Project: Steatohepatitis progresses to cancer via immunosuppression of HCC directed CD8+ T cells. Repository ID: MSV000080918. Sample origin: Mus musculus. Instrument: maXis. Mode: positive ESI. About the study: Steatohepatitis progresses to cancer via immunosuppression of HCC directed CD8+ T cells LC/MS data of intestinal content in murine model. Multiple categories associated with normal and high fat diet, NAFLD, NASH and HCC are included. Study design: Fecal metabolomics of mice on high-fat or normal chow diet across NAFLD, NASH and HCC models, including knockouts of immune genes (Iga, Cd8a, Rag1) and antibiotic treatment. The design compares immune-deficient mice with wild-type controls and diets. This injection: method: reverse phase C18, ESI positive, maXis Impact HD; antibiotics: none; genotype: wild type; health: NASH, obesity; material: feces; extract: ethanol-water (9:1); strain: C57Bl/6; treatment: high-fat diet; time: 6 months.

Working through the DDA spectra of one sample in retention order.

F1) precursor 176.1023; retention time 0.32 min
DOMINANT [50-100%] | 159.0759 [C6H11N2O3+] 176.1020 [C6H14N3O3+ (precursor)]
MINOR [5-20%] | 113.0715 [C5H9N2O+] 160.0779
TRACE [0-5%] | 114.0543 [C5H8NO2+] 114.0724 115.0878 116.0699 [C5H10NO2+ (*CCCC(N)C(=O)O)] 130.0975 [C5H12N3O+] 133.0976 [C5H13N2O2+] 141.0650 [C6H9N2O2+] 157.0627 158.0883
Best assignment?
Level 2: Citrulline | C6H13N3O3 | [M+H]+ | N=C(O)NCCCC(N)C(=O)O Isomers are not excluded. (Organic acids and derivatives > Carboxylic acids and derivatives)

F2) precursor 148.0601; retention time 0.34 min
DOMINANT [50-100%] | 130.0500 [C5H8NO3+] 148.0602 [C5H10NO4+ (precursor)]
MAJOR [20-50%] | 84.0449 [C4H6NO+] 84.0813 102.0558 130.0858
MINOR [5-20%] | 88.0410 106.0496 [C3H8NO3+]
TRACE [0-5%] | 85.0491 112.0749 126.0733 129.1027 131.0532 131.0930
What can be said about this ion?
Best structure, with high confidence: glutamic acid, NC(CCC(=O)O)C(=O)O (C5H9NO4, [M+H]+). Likely class: Carboxylic acids and derivatives.
Possible structures for C5H9NO4 [M+H]+ (probability): 0.92 glutamic acid, NC(CCC(=O)O)C(=O)O; 0.08 none of these

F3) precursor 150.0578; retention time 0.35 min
DOMINANT [50-100%] | 150.0576 [C5H12NO2S+ (precursor)]
MAJOR [20-50%] | 104.0528 [C4H10NS+] 133.0314 [C5H9O2S+]
MINOR [5-20%] | 102.0548 [C4H8NO2+]
TRACE [0-5%] | 87.0273 103.0948 105.0556 134.0339
What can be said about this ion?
Best structure, with high confidence: Methionine, CSCCC(N)C(=O)O (C5H11NO2S, [M+H]+). Likely class: Carboxylic acids and derivatives.
Possible structures for C5H11NO2S [M+H]+ (probability): 0.91 Methionine, CSCCC(N)C(=O)O; 0.09 none of these

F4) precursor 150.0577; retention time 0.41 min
DOMINANT [50-100%] | 150.0578 [C5H12NO2S+ (precursor)]
MAJOR [20-50%] | 104.0530 [C4H10NS+] 133.0316 [C5H9O2S+]
MINOR [5-20%] | 102.0554 [C4H8NO2+]
TRACE [0-5%] | 84.0466 85.0304 87.0256 133.0011 134.0316 135.0305 148.0687
Best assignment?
Best structure, with high confidence: Methionine, CSCCC(N)C(=O)O (C5H11NO2S, [M+H]+). Likely class: Carboxylic acids and derivatives.
Possible structures for C5H11NO2S [M+H]+ (probability): 0.91 Methionine, CSCCC(N)C(=O)O; 0.09 none of these

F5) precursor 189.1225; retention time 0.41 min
DOMINANT [50-100%] | 189.1223 [C8H17N2O3+ (precursor)]
MAJOR [20-50%] | 118.0856 [C5H12NO2+]
MINOR [5-20%] | 84.0460 126.0920 [C7H12NO+] 130.0499 [C5H8NO3+] 143.1166 [C7H15N2O+]
TRACE [0-5%] | 85.0662 129.1017 [C6H13N2O+] 147.1100 148.0634 166.1045 172.0587 175.1213 179.1153
Annotation?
Likely formula C8H16N2O3 ([M+H]+, ion C8H17N2O3+). Likely class: Carboxylic acids and derivatives.

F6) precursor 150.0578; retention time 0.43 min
DOMINANT [50-100%] | 104.0525 [C4H10NS+] 133.0316 [C5H9O2S+] 150.0574 [C5H12NO2S+ (precursor)]
MINOR [5-20%] | 102.0547 [C4H8NO2+]
TRACE [0-5%] | 84.0443 84.0830 85.0302 103.0583 118.9936 128.0152 129.0981 131.0502 134.0363 147.0159
Best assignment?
Best structure, with high confidence: Methionine, CSCCC(N)C(=O)O (C5H11NO2S, [M+H]+).
Possible structures for C5H11NO2S [M+H]+ (probability): 0.91 Methionine, CSCCC(N)C(=O)O; 0.09 none of these

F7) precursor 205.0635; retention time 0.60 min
DOMINANT [50-100%] | 205.0630 [C7H13N2O3S+ (precursor)]
MINOR [5-20%] | 102.0377 [C4H8NS+] 102.0551 [C4H8NO2+] 126.0558 138.0557 144.0659 [C6H10NO3+] 186.0746 188.0365 [C7H10NO3S+]
TRACE [0-5%] | 85.0105 [C4H5S+] 116.0164 [C4H6NOS+] 134.0800 [C5H12NO3+] 162.0223 [C5H8NO3S+] 168.0658 187.1087
What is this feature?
Composition C7H13N2O3S+; not identified further. Likely class: Carboxylic acids and derivatives.

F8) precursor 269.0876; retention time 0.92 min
DOMINANT [50-100%] | 137.0455 [C5H5N4O+ (*n1cnc2c(=O)nc[nH]c21)]
MINOR [5-20%] | 136.0616 138.0493 182.0802 [C9H12NO3+]
TRACE [0-5%] | 110.0335 110.0705 165.0528 223.1020
What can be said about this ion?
Best structure, with high confidence: Inosine, O=c1nc[nH]c2c1ncn2C1OC(CO)C(O)C1O (C10H12N4O5, [M+H]+). Likely class: Purine nucleosides.
Possible structures for C10H12N4O5 [M+H]+ (probability): 0.91 Inosine, O=c1nc[nH]c2c1ncn2C1OC(CO)C(O)C1O; 0.09 none of these

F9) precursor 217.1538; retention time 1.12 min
DOMINANT [50-100%] | 217.1542 [C10H21N2O3+ (precursor)]
MINOR [5-20%] | 86.0970 [C5H12N+] 118.0857 [C5H12NO2+] 132.1019 [C6H14NO2+] 171.1486 [C9H19N2O+]
TRACE [0-5%] | 98.9746 129.0987 132.9582 155.9742 173.1269 173.9819 199.1454 201.1151 204.1349
Identity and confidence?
Likely formula C10H20N2O3 ([M+H]+, ion C10H21N2O3+). Likely class: Carboxylic acids and derivatives.

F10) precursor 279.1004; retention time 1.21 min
DOMINANT [50-100%] | 150.0587 [C5H12NO2S+] 279.0990 [C10H19N2O5S+ (precursor)]
MAJOR [20-50%] | 104.0532 [C4H10NS+] 130.0485 133.0308 [C5H9O2S+]
MINOR [5-20%] | 84.0452 [C4H6NO+] 84.0808 106.0506 142.0494 147.1124 168.0656 [C8H10NO3+] 216.0688 [C9H14NO3S+] 233.0306 262.0751 [C10H16NO5S+]
Which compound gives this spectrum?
[M+H]+ of C10H18N2O5S. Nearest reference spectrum gamma-Glutamylmethionine, C(CC(O)=NC(CCSC)C(=O)O)C(N)C(=O)O; the fit is partial, so an isomer is as likely.

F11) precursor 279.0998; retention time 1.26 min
DOMINANT [50-100%] | 150.0578 [C5H12NO2S+] 279.0995 [C10H19N2O5S+ (precursor)]
MAJOR [20-50%] | 104.0526 [C4H10NS+]
MINOR [5-20%] | 84.0456 84.0824 105.0581 120.0798 130.0501 [C5H8NO3+] 133.0309 [C5H9O2S+] 151.0616 216.0662 262.0731 [C10H16NO5S+]
TRACE [0-5%] | 118.0852 147.1135
Best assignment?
Formula C10H18N2O5S, ion [M+H]+. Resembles gamma-Glutamylmethionine (CSCCC(N=C(O)CCC(N)C(=O)O)C(=O)O) but not peak for peak; possibly an isomer.

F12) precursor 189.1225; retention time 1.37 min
DOMINANT [50-100%] | 143.1171 [C7H15N2O+] 189.1230 [C8H17N2O3+ (precursor)]
MAJOR [20-50%] | 86.0970 [C5H12N+] 132.1015 [C6H14NO2+]
MINOR [5-20%] | 118.0857 [C5H12NO2+] 171.1124 [C8H15N2O2+]
TRACE [0-5%] | 75.0554 84.0795 87.1022 100.0827 116.9848 143.0807 [C6H11N2O2+] 144.1203 147.1100
Best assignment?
Composition C8H17N2O3+; not identified further.

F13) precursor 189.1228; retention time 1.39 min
DOMINANT [50-100%] | 143.1167 [C7H15N2O+] 189.1223 [C8H17N2O3+ (precursor)]
MAJOR [20-50%] | 132.1021 [C6H14NO2+]
MINOR [5-20%] | 86.0971 [C5H12N+] 118.0861 [C5H12NO2+] 144.1210 171.1129 [C8H15N2O2+]
TRACE [0-5%] | 75.0563 98.9770 120.0682 143.0783 158.0984 172.9298 175.1171
What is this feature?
Composition C8H17N2O3+; not identified further.

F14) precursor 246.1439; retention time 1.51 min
DOMINANT [50-100%] | 143.1175 [C7H15N2O+] 171.1119 [C8H15N2O2+]
MAJOR [20-50%] | 86.0967 [C5H12N+] 246.1427 [C10H20N3O4+ (precursor)]
MINOR [5-20%] | 129.1047 172.1157 228.1339 [C10H18N3O3+] 229.1203
TRACE [0-5%] | 84.0441 [C4H6NO+] 84.0834 130.0885 159.0853 185.1692 189.1237 [C8H17N2O3+]
Identity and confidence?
Likely formula C10H19N3O4 ([M+H]+, ion C10H20N3O4+). Likely class: Carboxylic acids and derivatives.

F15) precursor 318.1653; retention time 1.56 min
DOMINANT [50-100%] | 173.0915 [C7H13N2O3+] 201.0862 [C8H13N2O4+]
MAJOR [20-50%] | 102.0546 [C4H8NO2+] 229.1165 [C10H17N2O4+] 318.1656 [C13H24N3O6+ (precursor)]
MINOR [5-20%] | 84.0442 [C4H6NO+] 86.0977 118.0872 155.0811 [C7H11N2O2+] 174.0953 183.1119 [C9H15N2O2+] 201.1231 [C9H17N2O3+] 202.0914 300.1500
Best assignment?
Likely formula C13H23N3O6 ([M+H]+, ion C13H24N3O6+).

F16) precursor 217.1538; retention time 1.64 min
DOMINANT [50-100%] | 217.1539 [C10H21N2O3+ (precursor)]
MAJOR [20-50%] | 200.1283 [C10H18NO3+]
MINOR [5-20%] | 100.0764 [C5H10NO+] 118.0857 [C5H12NO2+] 120.0795 [C8H10N+] 136.0751 [C8H10NO+] 154.1218 [C9H16NO+]
TRACE [0-5%] | 84.0806 [C5H10N+] 86.0960 [C5H12N+] 110.0715 173.9845 175.1162 199.1405 201.1317
Annotation?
Likely formula C10H20N2O3 ([M+H]+, ion C10H21N2O3+). Likely class: Carboxylic acids and derivatives.
Possible structures for C10H20N2O3 [M+H]+ (probability): 0.34 2-(5-aminopentanoylamino)-3-methylbutanoic acid, CC(C)C(NC(=O)CCCCN)C(=O)O; 0.66 none of these

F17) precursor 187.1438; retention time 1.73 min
DOMINANT [50-100%] | 86.0969 [C5H12N+] 187.1439 [C9H19N2O2+ (precursor)]
MAJOR [20-50%] | 84.0810 [C5H10N+] 129.1033 130.0866 [C6H12NO2+] 147.1129 [C6H15N2O2+]
TRACE [0-5%] | 87.1007 112.0866 115.1242 131.0906 143.1163 144.0997 164.0258 179.1322
Annotation?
Composition C9H19N2O2+; not identified further.

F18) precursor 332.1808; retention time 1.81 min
DOMINANT [50-100%] | 86.0967 [C5H12N+] 243.1332 [C11H19N2O4+] 332.1823 [C14H26N3O6+ (precursor)]
MAJOR [20-50%] | 120.0807 [C8H10N+] 129.1030 132.1022 [C6H14NO2+] 155.0809 [C7H11N2O2+] 185.1635 [C10H21N2O+] 200.1027 [C8H14N3O3+] 201.0854 [C8H13N2O4+] 213.1588 [C11H21N2O2+] 215.1372 313.1877 330.1866
What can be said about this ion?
Likely formula C14H25N3O6 ([M+H]+, ion C14H26N3O6+).

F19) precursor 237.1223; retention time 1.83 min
DOMINANT [50-100%] | 166.0854 [C9H12NO2+] 237.1225 [C12H17N2O3+ (precursor)]
MAJOR [20-50%] | 86.0965 [C5H12N+] 120.0804 [C8H10N+]
MINOR [5-20%] | 191.1151
TRACE [0-5%] | 84.0808 121.0841 129.1015 [C6H13N2O+] 130.0869 147.1114 167.0875 175.1176 199.1797 201.1226
Best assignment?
Likely formula C12H16N2O3 ([M+H]+, ion C12H17N2O3+). Likely class: Carboxylic acids and derivatives.
Possible structures for C12H16N2O3 [M+H]+ (probability): 0.26 Ala-phe, CC(N)C(=O)NC(Cc1ccccc1)C(=O)O; 0.05 beta-Ala-Phe, NCCC(=O)NC(Cc1ccccc1)C(=O)O; 0.03 2-[[2-(methylamino)acetyl]amino]-3-phenylpropanoic acid, CNCC(=O)NC(Cc1ccccc1)C(=O)O (in silico); 0.66 none of these

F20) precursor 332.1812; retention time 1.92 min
DOMINANT [50-100%] | 86.0972 [C5H12N+] 201.0861 [C8H13N2O4+] 217.1176 [C9H17N2O4+] 330.1998 332.1812 [C14H26N3O6+ (precursor)]
MAJOR [20-50%] | 102.0546 [C4H8NO2+] 116.0707 [C5H10NO2+] 132.1016 [C6H14NO2+] 173.0906 203.1011 [C8H15N2O4+] 221.0914 [C11H13N2O3+] 227.1742 [C12H23N2O2+]
MINOR [5-20%] | 187.1084 [C8H15N2O3+] 199.1791 [C11H23N2O+]
Which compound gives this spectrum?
Likely formula C14H25N3O6 ([M+H]+, ion C14H26N3O6+).
Possible structures for C14H25N3O6 [M+H]+ (probability): 0.07 Glu-Ala-Leu, CC(C)CC(NC(=O)C(C)NC(=O)C(N)CCC(=O)O)C(=O)O; 0.04 Glu-Ala-Ile, CCC(C)C(NC(=O)C(C)NC(=O)C(N)CCC(=O)O)C(=O)O; 0.89 none of these

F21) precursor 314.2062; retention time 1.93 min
DOMINANT [50-100%] | 314.2070 [C15H28N3O4+ (precursor)]
MAJOR [20-50%] | 86.0969 [C5H12N+] 116.0699 [C5H10NO2+] 229.1528
MINOR [5-20%] | 84.0815 [C5H10N+] 110.0706 [C5H8N3+] 120.0812 [C8H10N+] 129.1027 [C6H13N2O+] 136.0755 [C8H10NO+] 147.1131 [C6H15N2O2+] 156.0750 185.0916 [C8H13N2O3+] 268.2000 [C14H26N3O2+] 312.6696
What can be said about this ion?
Composition C15H28N3O4+; not identified further.

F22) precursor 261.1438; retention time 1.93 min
DOMINANT [50-100%] | 261.1435 [C11H21N2O5+ (precursor)]
MAJOR [20-50%] | 86.0970 [C5H12N+] 132.1014 [C6H14NO2+]
MINOR [5-20%] | 84.0450 [C4H6NO+] 130.0496 [C5H8NO3+] 198.1110 [C10H16NO3+] 244.1174 [C11H18NO5+]
TRACE [0-5%] | 120.0808 129.1025 133.1044 142.0480 215.1383 243.1332 [C11H19N2O4+] 245.1221
Which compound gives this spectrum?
gamma-Glutamylleucine, C11H20N2O5, [M+H]+, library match (level 2). SMILES CC(C)CC(NC(=O)CCC(N)C(=O)O)C(=O)O No standard was run, so an isomer is possible. Class: Organic acids and derivatives / Carboxylic acids and derivatives.

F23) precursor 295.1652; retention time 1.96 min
DOMINANT [50-100%] | 86.0969 [C5H12N+] 295.1646 [C15H23N2O4+ (precursor)]
MAJOR [20-50%] | 120.0814 [C8H10N+] 136.0743
MINOR [5-20%] | 84.0806 [C5H10N+] 87.0561 [C3H7N2O+] 129.0670 129.1022 [C6H13N2O+] 130.0871 147.1127 [C6H15N2O2+] 182.0805 [C9H12NO3+] 187.1444 [C9H19N2O2+] 244.1637 272.1750
Identity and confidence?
Likely formula C15H22N2O4 ([M+H]+, ion C15H23N2O4+).
Possible structures for C15H22N2O4 [M+H]+ (probability): 0.14 H-Leu-Tyr-OH, CC(C)CC(N)C(=O)NC(Cc1ccc(O)cc1)C(=O)O; 0.09 Ile-Tyr, CCC(C)C(N)C(=O)NC(Cc1ccc(O)cc1)C(=O)O; 0.77 none of these

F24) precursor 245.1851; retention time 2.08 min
DOMINANT [50-100%] | 86.0970 [C5H12N+] 245.1850 [C12H25N2O3+ (precursor)]
MINOR [5-20%] | 199.1792 [C11H23N2O+]
TRACE [0-5%] | 85.0293 87.1006 120.0798 [C8H10N+] 129.1016 130.0854 132.1017 [C6H14NO2+] 143.1181 147.1146 171.1153 187.0964 201.1208
What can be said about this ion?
C12H24N2O3, seen as [M+H]+. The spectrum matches Leucylleucine, CC(C)CC(N)C(=O)NC(CC(C)C)C(=O)O (MSI level 2). Could also be H-Leu-Ile-OH (CCC(C)C(NC(=O)C(N)CC(C)C)C(=O)O). (Organic acids and derivatives > Carboxylic acids and derivatives)

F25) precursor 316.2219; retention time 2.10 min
DOMINANT [50-100%] | 86.0976 171.1496 [C9H19N2O+] 173.1287 [C8H17N2O2+] 199.1432 [C10H19N2O2+]
MAJOR [20-50%] | 201.1228 [C9H17N2O3+] 217.1538 [C10H21N2O3+] 316.2221 [C15H30N3O4+ (precursor)]
MINOR [5-20%] | 116.0701 [C5H10NO2+] 147.1118 [C6H15N2O2+] 199.1829 200.1464 215.1393 [C10H19N2O3+] 227.1744 [C12H23N2O2+] 314.1979
What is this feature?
Likely formula C15H29N3O4 ([M+H]+, ion C15H30N3O4+).

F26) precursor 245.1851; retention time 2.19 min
DOMINANT [50-100%] | 86.0969 [C5H12N+] 245.1853 [C12H25N2O3+ (precursor)]
MINOR [5-20%] | 132.1012 [C6H14NO2+] 199.1823
TRACE [0-5%] | 85.0400 87.1002 120.0800 129.1017 147.1147 175.1175 187.0984 200.1807 227.1742 232.1386
What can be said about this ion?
Composition C12H25N2O3+; not identified further. Likely class: Carboxylic acids and derivatives. Possibly formed in the source.

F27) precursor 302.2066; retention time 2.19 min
DOMINANT [50-100%] | 86.0970 [C5H12N+] 143.1172 [C7H15N2O+] 171.1127 [C8H15N2O2+]
MAJOR [20-50%] | 185.1278 [C9H17N2O2+] 302.2056 [C14H28N3O4+ (precursor)]
MINOR [5-20%] | 120.0820 129.1024 [C6H13N2O+] 132.1002 136.0754 [C8H10NO+] 147.1124 [C6H15N2O2+] 157.1325 [C8H17N2O+] 172.1138 189.1272 [C13H17O+] 197.1297
Which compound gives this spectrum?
Likely formula C14H27N3O4 ([M+H]+, ion C14H28N3O4+).
Possible structures for C14H27N3O4 [M+H]+ (probability): 0.16 Ala-Leu-Val, CC(C)CC(NC(=O)C(C)N)C(=O)NC(C(=O)O)C(C)C; 0.09 Ala-Ile-Val, CCC(C)C(NC(=O)C(C)N)C(=O)NC(C(=O)O)C(C)C; 0.03 Ala-Val-Leu, CC(C)CC(NC(=O)C(NC(=O)C(C)N)C(C)C)C(=O)O; 0.72 none of these

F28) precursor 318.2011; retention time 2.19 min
DOMINANT [50-100%] | 86.0966 [C5H12N+] 159.1121 [C7H15N2O2+] 173.1277 [C8H17N2O2+] 187.1069 [C8H15N2O3+] 201.1223 [C9H17N2O3+]
MAJOR [20-50%] | 199.1794 [C11H23N2O+] 227.1726 318.2011 [C14H28N3O5+ (precursor)]
MINOR [5-20%] | 120.0803 [C8H10N+] 129.1022 [C6H13N2O+] 174.1323 202.1261 203.1381 [C9H19N2O3+] 316.2148
Which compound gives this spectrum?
Likely formula C14H27N3O5 ([M+H]+, ion C14H28N3O5+). Likely class: Carboxylic acids and derivatives.

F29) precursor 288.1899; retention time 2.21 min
DOMINANT [50-100%] | 86.0969 [C5H12N+] 129.1023 [C6H13N2O+] 143.1161 157.0963 [C7H13N2O2+] 171.1119 [C8H15N2O2+] 288.1903 [C13H26N3O4+ (precursor)]
MAJOR [20-50%] | 120.0798 [C8H10N+] 132.1018 [C6H14NO2+]
MINOR [5-20%] | 116.0698 [C5H10NO2+] 118.0865 [C5H12NO2+] 130.1063 147.1139 175.1083 [C7H15N2O3+] 251.1500
Annotation?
Likely formula C13H25N3O4 ([M+H]+, ion C13H26N3O4+).
Possible structures for C13H25N3O4 [M+H]+ (probability): 0.16 Gly-Val-Leu, CC(C)CC(NC(=O)C(NC(=O)CN)C(C)C)C(=O)O; 0.11 Gly-Leu-Val, CC(C)CC(NC(=O)CN)C(=O)NC(C(=O)O)C(C)C; 0.09 Gly-Val-Ile, CCC(C)C(NC(=O)C(NC(=O)CN)C(C)C)C(=O)O; 0.07 Gly-Ile-Val, CCC(C)C(NC(=O)CN)C(=O)NC(C(=O)O)C(C)C; 0.57 none of these

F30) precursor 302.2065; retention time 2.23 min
DOMINANT [50-100%] | 157.1332 [C8H17N2O+] 185.1275 [C9H17N2O2+]
MAJOR [20-50%] | 86.0968 [C5H12N+] 143.1169 [C7H15N2O+] 171.1121 [C8H15N2O2+] 302.2069 [C14H28N3O4+ (precursor)]
MINOR [5-20%] | 118.0868 [C5H12NO2+] 129.1020 [C6H13N2O+] 132.1010 [C6H14NO2+] 158.1359 186.1315 203.1385 [C9H19N2O3+] 231.1691 [C11H23N2O3+]
TRACE [0-5%] | 120.0807 [C8H10N+]
Identity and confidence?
Likely formula C14H27N3O4 ([M+H]+, ion C14H28N3O4+).
Possible structures for C14H27N3O4 [M+H]+ (probability): 0.18 Ala-Leu-Val, CC(C)CC(NC(=O)C(C)N)C(=O)NC(C(=O)O)C(C)C; 0.09 Ala-Ile-Val, CCC(C)C(NC(=O)C(C)N)C(=O)NC(C(=O)O)C(C)C; 0.03 Ala-Val-Leu, CC(C)CC(NC(=O)C(NC(=O)C(C)N)C(C)C)C(=O)O; 0.70 none of these
